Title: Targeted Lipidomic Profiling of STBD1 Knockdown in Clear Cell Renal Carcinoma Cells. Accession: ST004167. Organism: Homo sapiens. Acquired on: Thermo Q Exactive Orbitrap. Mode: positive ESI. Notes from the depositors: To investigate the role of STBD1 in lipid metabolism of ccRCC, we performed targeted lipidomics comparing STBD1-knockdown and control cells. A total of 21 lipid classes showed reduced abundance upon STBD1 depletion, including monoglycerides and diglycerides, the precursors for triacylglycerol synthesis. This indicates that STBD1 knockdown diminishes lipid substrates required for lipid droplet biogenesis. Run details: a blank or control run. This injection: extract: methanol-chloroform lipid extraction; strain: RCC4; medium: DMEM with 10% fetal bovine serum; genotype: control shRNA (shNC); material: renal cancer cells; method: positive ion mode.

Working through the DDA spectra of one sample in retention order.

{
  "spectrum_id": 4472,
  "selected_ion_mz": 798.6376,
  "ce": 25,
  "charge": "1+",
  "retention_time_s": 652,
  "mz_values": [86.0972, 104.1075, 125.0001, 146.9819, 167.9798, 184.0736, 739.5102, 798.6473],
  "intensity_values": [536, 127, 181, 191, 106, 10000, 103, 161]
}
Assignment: Level 3: PC O-38:3 | C46H88NO7P | [M+H]+.
Annotated peaks: 86.0972 C5H12N+ | 184.0736 C5H15NO4P+ | 798.6473 precursor

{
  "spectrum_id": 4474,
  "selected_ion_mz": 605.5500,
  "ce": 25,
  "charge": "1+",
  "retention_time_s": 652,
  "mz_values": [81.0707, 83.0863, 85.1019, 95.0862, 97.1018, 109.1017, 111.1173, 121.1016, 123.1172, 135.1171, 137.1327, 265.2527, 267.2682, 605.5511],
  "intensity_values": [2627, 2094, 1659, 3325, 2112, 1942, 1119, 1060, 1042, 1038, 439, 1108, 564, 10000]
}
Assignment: Ion formula C39H73O4+; adduct and structure open. Likely class: Glycerolipids.
Annotated peaks: 81.0707 C6H9+ | 83.0863 C6H11+ | 85.1019 C6H13+ | 95.0862 C7H11+ | 97.1018 C7H13+ | 109.1017 C8H13+ | 111.1173 C8H15+ | 121.1016 C9H13+ | 123.1172 C9H15+ | 135.1171 C10H15+ | 137.1327 C10H17+ | 605.5511 precursor

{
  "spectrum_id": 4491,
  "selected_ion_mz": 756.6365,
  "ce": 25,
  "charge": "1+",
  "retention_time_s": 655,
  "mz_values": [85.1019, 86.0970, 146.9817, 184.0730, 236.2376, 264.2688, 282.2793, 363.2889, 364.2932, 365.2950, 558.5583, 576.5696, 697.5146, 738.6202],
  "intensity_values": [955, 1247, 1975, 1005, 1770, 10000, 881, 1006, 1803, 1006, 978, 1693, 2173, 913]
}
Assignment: Head-group and chain ions give hexosylceramide: HexCer 18:1;O2/20:0, C44H85NO8, [M+H]+. Double-bond positions are not determined.
Annotated peaks: 85.1019 C6H13+ | 236.2376 C16H30N+ | 365.2950 C22H39NO3+•
